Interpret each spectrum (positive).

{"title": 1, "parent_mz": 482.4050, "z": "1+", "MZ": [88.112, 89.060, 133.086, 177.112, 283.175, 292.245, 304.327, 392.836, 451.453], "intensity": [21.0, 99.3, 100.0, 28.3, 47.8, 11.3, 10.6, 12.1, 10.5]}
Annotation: The ion is C25H56NO7+. Class: Organooxygen compounds. tR 20.1 min. CE 30.
Annotated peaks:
  283.175: C12H27O7+

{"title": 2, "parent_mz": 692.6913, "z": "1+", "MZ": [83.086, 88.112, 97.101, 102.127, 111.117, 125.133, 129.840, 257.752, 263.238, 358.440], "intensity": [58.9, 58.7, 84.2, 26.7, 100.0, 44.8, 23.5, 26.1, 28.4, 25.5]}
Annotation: The ion is C45H90NO3+. tR 20.1 min. CE 30.
Annotated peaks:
  125.133: C9H17+
  111.117: C8H15+
  97.101: C7H13+
  83.086: C6H11+

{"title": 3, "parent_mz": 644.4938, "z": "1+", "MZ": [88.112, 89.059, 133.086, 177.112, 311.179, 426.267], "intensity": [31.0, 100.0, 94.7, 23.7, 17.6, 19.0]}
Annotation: The ion is C32H70NO11+. Class: Organooxygen compounds. tR 20.1 min. CE 30.
Annotated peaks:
  177.112: C8H17O4+
  133.086: C6H13O3+
  89.059: C4H9O2+

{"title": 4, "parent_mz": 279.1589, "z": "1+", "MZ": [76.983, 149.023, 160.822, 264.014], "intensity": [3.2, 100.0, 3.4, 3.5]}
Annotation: The ion is C16H23O4+. Class: Benzene and substituted derivatives. tR 20.1 min. CE 30.
Annotated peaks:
  149.023: C8H5O3+
Chance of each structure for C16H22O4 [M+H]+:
  Diisobutyl phthalate, CC(C)COC(=O)c1ccccc1C(=O)OCC(C)C, p=26%
  Dibutyl phthalate, CCCCOC(=O)c1ccccc1C(=O)OCCCC, p=7%
  Octyl hydrogen phthalate, CCCCCCCCOC(=O)c1ccccc1C(=O)O, p=5%
  other, p=62%

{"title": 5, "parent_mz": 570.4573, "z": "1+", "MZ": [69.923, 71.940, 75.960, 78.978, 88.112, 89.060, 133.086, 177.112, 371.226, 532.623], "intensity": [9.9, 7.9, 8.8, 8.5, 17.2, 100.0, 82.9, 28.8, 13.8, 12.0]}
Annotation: Ion C29H64NO9+, likely [M+NH4]+ of C29H60O9; structure open. Class: Organooxygen compounds. tR 20.1 min. CE 30.
Annotated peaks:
  371.226: C16H35O9+
  177.112: C8H17O4+
  133.086: C6H13O3+
  89.060: C4H9O2+
Chance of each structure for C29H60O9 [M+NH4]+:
  CCCCCCCCCCCC(C)OCCOCCOCCOCCOCCOCCOCCOCCO, p=26%
  CCCCCCCCCCCCCOCCOCCOCCOCCOCCOCCOCCOCCO, p=14%
  CCCCCCCCCCC(CC)OCCOCCOCCOCCOCCOCCOCCOCCO (in silico), p=4%
  CCCCCCC(CCCCCC)OCCOCCOCCOCCOCCOCCOCCOCCO (in silico), p=3%
  other, p=53%

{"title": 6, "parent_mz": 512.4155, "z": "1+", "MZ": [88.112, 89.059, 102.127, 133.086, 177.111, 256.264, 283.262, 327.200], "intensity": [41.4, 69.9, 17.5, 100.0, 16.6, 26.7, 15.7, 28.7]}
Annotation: The ion is C26H58NO8+. Class: Organooxygen compounds. tR 20.1 min. CE 30.
Annotated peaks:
  327.200: C14H31O8+
  256.264: C16H34NO+
  177.111: C8H17O4+
  133.086: C6H13O3+
  89.059: C4H9O2+

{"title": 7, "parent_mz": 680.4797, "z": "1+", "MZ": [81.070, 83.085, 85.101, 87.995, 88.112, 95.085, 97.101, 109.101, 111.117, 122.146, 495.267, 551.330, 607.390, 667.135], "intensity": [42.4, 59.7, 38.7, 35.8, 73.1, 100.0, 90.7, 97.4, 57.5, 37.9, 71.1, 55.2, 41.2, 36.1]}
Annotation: The ion is C42H67NO4P+. This ion alone may not settle the call. tR 20.1 min. CE 30.
Annotated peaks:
  607.390: C38H56O4P+ (C4H11N lost)
  111.117: C8H15+
  109.101: C8H13+
  97.101: C7H13+
  95.085: C7H11+
  85.101: C6H13+
  83.085: C6H11+
  81.070: C6H9+

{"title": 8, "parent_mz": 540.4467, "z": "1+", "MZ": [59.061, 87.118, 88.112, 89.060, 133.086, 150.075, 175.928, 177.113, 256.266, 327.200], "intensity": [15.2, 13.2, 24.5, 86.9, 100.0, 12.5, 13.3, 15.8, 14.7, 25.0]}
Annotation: The ion is C28H62NO8+. Class: Organooxygen compounds. tR 20.1 min. CE 30.
Annotated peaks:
  150.075: C5H12NO4+

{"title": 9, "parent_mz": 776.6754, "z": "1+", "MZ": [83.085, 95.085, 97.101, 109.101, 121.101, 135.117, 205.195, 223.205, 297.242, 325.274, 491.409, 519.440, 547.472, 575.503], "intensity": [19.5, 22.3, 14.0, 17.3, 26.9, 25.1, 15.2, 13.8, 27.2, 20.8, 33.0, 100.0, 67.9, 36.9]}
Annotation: Lipid: TG 45:3 (C48H86O6, [M+NH4]+). Only the total of carbons and double bonds is known. tR 20.1 min. CE 30.
Annotated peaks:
  575.503: C37H67O4+
  547.472: C35H63O4+
  519.440: C33H59O4+
  491.409: C31H55O4+
  325.274: C20H37O3+
  297.242: C18H33O3+
  223.205: C15H27O+
  205.195: C15H25+
  135.117: C10H15+
  121.101: C9H13+
  109.101: C8H13+
  97.101: C7H13+
  95.085: C7H11+
  83.085: C6H11+

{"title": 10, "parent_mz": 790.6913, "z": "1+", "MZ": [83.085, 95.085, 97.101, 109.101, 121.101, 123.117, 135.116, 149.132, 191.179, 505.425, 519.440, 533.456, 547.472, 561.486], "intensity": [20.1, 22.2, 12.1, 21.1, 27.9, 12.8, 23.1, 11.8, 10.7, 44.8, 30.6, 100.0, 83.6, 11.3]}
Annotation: Level 3: TG 46:3 | C49H88O6 | [M+NH4]+. tR 20.1 min. CE 30.
Annotated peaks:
  561.486: C36H65O4+
  547.472: C35H63O4+
  533.456: C34H61O4+
  519.440: C33H59O4+
  505.425: C32H57O4+
  191.179: C14H23+
  149.132: C11H17+
  135.116: C10H15+
  123.117: C9H15+
  121.101: C9H13+
  109.101: C8H13+
  97.101: C7H13+
  95.085: C7H11+
  83.085: C6H11+

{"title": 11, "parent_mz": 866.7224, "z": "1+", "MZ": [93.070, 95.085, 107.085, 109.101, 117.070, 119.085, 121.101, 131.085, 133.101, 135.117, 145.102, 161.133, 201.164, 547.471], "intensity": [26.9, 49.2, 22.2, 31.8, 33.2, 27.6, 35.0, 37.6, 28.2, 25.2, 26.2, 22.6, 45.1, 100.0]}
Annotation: Ion C55H96NO6+, likely [M+NH4]+ of C55H92O6; structure open. Class: Glycerolipids. tR 20.1 min. CE 30.
Annotated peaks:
  547.471: C35H63O4+
  201.164: C15H21+
  161.133: C12H17+
  145.102: C11H13+
  135.117: C10H15+
  133.101: C10H13+
  131.085: C10H11+
  121.101: C9H13+
  119.085: C9H11+
  117.070: C9H9+
  109.101: C8H13+
  107.085: C8H11+
  95.085: C7H11+
  93.070: C7H9+

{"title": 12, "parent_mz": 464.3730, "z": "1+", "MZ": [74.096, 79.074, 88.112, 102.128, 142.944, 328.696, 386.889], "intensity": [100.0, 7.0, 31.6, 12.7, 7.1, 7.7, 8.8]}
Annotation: The ion is C28H50NO4+. tR 20.1 min. CE 30.
Annotated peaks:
  102.128: C6H16N+
  88.112: C5H14N+
  74.096: C4H12N+

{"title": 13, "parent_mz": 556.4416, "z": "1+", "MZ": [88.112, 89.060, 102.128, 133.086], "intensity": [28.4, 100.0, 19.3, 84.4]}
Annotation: The ion is C28H62NO9+. Class: Organooxygen compounds. tR 20.1 min. CE 30.
Annotated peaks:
  133.086: C6H13O3+
  89.060: C4H9O2+

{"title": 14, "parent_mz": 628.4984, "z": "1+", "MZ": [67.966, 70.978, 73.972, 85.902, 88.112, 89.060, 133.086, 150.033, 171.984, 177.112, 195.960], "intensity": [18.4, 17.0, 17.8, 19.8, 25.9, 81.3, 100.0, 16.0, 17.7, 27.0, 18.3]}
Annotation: The ion is C32H70NO10+. Class: Organooxygen compounds. tR 20.1 min. CE 30.
Annotated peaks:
  177.112: C8H17O4+
  133.086: C6H13O3+
  89.060: C4H9O2+

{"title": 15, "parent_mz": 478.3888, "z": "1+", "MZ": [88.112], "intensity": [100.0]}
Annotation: The ion is C29H52NO4+. tR 20.2 min. CE 30.
Annotated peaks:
  88.112: C5H14N+

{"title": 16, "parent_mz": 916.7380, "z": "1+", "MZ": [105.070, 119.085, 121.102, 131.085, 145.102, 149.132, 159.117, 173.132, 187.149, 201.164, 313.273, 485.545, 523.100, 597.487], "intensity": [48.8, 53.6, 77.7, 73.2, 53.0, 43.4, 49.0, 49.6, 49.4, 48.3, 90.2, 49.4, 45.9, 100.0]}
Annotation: Ion formula probably C59H98NO6+. tR 20.2 min. CE 30.
Annotated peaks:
  597.487: C39H65O4+
  313.273: C19H37O3+
  201.164: C15H21+
  187.149: C14H19+
  173.132: C13H17+
  159.117: C12H15+
  149.132: C11H17+
  145.102: C11H13+
  131.085: C10H11+
  121.102: C9H13+
  119.085: C9H11+
  105.070: C8H9+

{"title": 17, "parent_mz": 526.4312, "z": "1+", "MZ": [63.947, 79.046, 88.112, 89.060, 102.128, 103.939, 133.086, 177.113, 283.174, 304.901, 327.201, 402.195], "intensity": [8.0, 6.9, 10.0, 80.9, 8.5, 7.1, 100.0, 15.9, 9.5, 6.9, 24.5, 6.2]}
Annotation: Ion C27H60NO8+, likely [M+NH4]+ of C27H56O8; structure open. Class: Organooxygen compounds. tR 20.2 min. CE 30.
Annotated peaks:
  327.201: C14H31O8+
Chance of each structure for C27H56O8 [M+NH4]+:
  CCCCCCCCCCCCCOCCOCCOCCOCCOCCOCCOCCO, p=19%
  CCCCCCCCCCCC(C)OCCOCCOCCOCCOCCOCCOCCO (in silico), p=10%
  other, p=71%

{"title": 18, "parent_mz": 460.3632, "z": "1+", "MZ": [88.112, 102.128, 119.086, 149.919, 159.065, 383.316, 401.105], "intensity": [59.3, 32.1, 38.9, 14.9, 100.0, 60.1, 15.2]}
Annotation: The ion is C25H50NO6+. tR 20.2 min. CE 30.
Annotated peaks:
  383.316: C23H43O4+ (C2H7NO2 lost)
  159.065: C7H11O4+
  119.086: C9H11+

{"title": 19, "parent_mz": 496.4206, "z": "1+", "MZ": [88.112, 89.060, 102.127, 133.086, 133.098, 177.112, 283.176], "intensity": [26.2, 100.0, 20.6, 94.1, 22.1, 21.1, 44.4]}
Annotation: The ion is C26H58NO7+. tR 20.2 min. CE 30.
Annotated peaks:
  283.176: C12H27O7+

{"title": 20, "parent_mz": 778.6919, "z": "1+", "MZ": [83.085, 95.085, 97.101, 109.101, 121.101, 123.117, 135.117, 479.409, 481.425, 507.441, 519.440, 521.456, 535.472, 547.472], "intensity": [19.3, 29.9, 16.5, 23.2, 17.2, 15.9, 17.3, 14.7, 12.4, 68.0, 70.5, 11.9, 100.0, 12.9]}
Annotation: Level 3: TG 45:2 | C48H88O6 | [M+NH4]+. tR 20.2 min. CE 30.
Annotated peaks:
  547.472: C35H63O4+
  535.472: C34H63O4+
  521.456: C33H61O4+
  519.440: C33H59O4+
  507.441: C32H59O4+
  481.425: C30H57O4+
  479.409: C30H55O4+
  135.117: C10H15+
  123.117: C9H15+
  121.101: C9H13+
  109.101: C8H13+
  97.101: C7H13+
  95.085: C7H11+
  83.085: C6H11+

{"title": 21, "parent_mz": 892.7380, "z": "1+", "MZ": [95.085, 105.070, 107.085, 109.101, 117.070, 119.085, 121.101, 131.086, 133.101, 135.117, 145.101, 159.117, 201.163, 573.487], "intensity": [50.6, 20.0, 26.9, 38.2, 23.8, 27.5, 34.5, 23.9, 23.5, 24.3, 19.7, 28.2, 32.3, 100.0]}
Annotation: Ion formula probably C57H98NO6+. tR 20.2 min. CE 30.
Annotated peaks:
  573.487: C37H65O4+
  201.163: C15H21+
  159.117: C12H15+
  145.101: C11H13+
  135.117: C10H15+
  133.101: C10H13+
  131.086: C10H11+
  121.101: C9H13+
  119.085: C9H11+
  117.070: C9H9+
  109.101: C8H13+
  107.085: C8H11+
  105.070: C8H9+
  95.085: C7H11+

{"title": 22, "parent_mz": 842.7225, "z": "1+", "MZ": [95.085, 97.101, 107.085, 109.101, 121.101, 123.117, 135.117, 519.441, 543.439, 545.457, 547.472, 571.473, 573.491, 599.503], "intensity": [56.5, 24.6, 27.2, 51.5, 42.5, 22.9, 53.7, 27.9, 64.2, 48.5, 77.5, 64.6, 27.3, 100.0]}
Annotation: Level 3: TG 50:5 | C53H92O6 | [M+NH4]+. Only the total of carbons and double bonds is known. tR 20.2 min. CE 30.
Annotated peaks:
  599.503: C39H67O4+
  547.472: C35H63O4+
  543.439: C35H59O4+
  519.441: C33H59O4+
  135.117: C10H15+
  123.117: C9H15+
  121.101: C9H13+
  109.101: C8H13+
  107.085: C8H11+
  97.101: C7H13+
  95.085: C7H11+

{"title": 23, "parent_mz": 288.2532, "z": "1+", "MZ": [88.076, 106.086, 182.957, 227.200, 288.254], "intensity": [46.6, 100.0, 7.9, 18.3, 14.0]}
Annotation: Lauryl diethanolamide, CCCCCCCCCCCC(=O)N(CCO)CCO or a close isomer (C16H33NO3, [M+H]+). Class: Fatty Acyls. tR 20.2 min. CE 30.
Annotated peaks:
  288.254: C16H34NO3+ precursor
  227.200: C14H27O2+ (C2H7NO lost)
  106.086: C4H12NO2+
  88.076: C4H10NO+
Chance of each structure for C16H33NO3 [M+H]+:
  Lauryl diethanolamide, CCCCCCCCCCCC(=O)N(CCO)CCO, p=16%
  other, p=84%

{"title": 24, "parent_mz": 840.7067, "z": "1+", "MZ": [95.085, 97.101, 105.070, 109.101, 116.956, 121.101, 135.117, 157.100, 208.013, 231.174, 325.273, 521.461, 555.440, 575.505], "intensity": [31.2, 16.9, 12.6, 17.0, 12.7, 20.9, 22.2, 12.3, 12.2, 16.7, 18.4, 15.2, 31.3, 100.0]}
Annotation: The ion is C53H94NO6+. Class: Glycerolipids. tR 20.2 min. CE 30.
Annotated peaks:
  575.505: C40H65NO+•
  555.440: C36H59O4+
  325.273: C20H37O3+
  231.174: C16H23O+
  157.100: C12H13+
  135.117: C10H15+
  121.101: C9H13+
  109.101: C8H13+
  105.070: C8H9+
  97.101: C7H13+
  95.085: C7H11+

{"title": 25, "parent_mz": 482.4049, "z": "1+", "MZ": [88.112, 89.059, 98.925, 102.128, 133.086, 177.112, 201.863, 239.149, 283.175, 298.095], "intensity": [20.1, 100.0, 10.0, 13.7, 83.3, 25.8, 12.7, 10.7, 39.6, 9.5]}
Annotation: The ion is C25H56NO7+. Class: Organooxygen compounds. tR 20.2 min. CE 30.
Annotated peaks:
  283.175: C12H27O7+
  239.149: C10H23O6+

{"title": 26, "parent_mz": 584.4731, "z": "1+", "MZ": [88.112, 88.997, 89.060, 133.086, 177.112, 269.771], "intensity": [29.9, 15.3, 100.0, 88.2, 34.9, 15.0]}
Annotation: The ion is C30H66NO9+. Class: Organooxygen compounds. tR 20.2 min. CE 30.
Annotated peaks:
  177.112: C8H17O4+
  133.086: C6H13O3+
  89.060: C4H9O2+

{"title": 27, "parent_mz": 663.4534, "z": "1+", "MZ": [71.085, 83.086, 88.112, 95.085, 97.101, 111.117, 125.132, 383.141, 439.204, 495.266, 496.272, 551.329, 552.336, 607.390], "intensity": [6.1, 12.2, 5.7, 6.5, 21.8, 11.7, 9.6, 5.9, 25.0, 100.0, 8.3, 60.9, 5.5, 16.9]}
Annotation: C42H63O4P, [M+H]+: Tris(2,4-di-tert-butylphenyl)phosphate or an isomer (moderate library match). CC(C)(C)c1ccc(OP(=O)(Oc2ccc(C(C)(C)C)cc2C(C)(C)C)Oc2ccc(C(C)(C)C)cc2C(C)(C)C)c(C(C)(C)C)c1. Belongs to Organic acids and derivatives > Organic phosphoric acids and derivatives. tR 20.2 min. CE 30.
Annotated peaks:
  607.390: C38H56O4P+ (C4H8 lost)
  551.329: C34H48O4P+
  495.266: C30H40O4P+
  383.141: C22H24O4P+

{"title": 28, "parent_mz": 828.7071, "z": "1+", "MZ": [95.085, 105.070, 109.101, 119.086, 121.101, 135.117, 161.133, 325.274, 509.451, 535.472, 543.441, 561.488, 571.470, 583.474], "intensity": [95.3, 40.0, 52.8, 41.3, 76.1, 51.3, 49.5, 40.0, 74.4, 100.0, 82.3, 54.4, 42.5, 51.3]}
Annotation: triacylglycerol; TG 49:5; C52H90O6; [M+NH4]+. tR 20.2 min. CE 30.
Annotated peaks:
  571.470: C37H63O4+
  561.488: C36H65O4+
  535.472: C34H63O4+
  135.117: C10H15+
  121.101: C9H13+
  119.086: C9H11+
  109.101: C8H13+
  105.070: C8H9+
  95.085: C7H11+

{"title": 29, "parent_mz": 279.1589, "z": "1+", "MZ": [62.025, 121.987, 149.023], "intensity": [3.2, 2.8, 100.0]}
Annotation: The ion is C16H23O4+. Class: Benzene and substituted derivatives. tR 20.2 min. CE 30.
Annotated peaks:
  149.023: C8H5O3+
Chance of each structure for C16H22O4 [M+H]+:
  Dibutyl phthalate, CCCCOC(=O)c1ccccc1C(=O)OCCCC, p=26%
  Octyl hydrogen phthalate, CCCCCCCCOC(=O)c1ccccc1C(=O)O, p=6%
  Diisobutyl phthalate, CC(C)COC(=O)c1ccccc1C(=O)OCC(C)C, p=6%
  other, p=62%

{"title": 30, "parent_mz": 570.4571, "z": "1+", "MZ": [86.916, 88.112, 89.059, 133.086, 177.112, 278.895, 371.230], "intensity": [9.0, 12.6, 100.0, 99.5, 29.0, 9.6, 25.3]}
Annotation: Ion C29H64NO9+, likely [M+NH4]+ of C29H60O9; structure open. Class: Organooxygen compounds. tR 20.2 min. CE 30.
Annotated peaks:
  177.112: C8H17O4+
  133.086: C6H13O3+
  89.059: C4H9O2+
Chance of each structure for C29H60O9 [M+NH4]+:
  CCCCCCCCCCCC(C)OCCOCCOCCOCCOCCOCCOCCOCCO, p=26%
  CCCCCCCCCCCCCOCCOCCOCCOCCOCCOCCOCCOCCO, p=14%
  CCCCCCCCCCC(CC)OCCOCCOCCOCCOCCOCCOCCOCCO (in silico), p=4%
  CCCCCCC(CCCCCC)OCCOCCOCCOCCOCCOCCOCCOCCO (in silico), p=3%
  other, p=53%

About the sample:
Organism or sample type: Caenorhabditis elegans
Instrument: Thermo Orbitrap ID-X Tribrid
Medium: NGM plates with OP50, 51 mM NaCl
Method: positive mode lipidomics, C18
Time: day 1 adult
Material: whole worms (day 1 adults)
Genotype: osm-8(dr170) mutant
Sample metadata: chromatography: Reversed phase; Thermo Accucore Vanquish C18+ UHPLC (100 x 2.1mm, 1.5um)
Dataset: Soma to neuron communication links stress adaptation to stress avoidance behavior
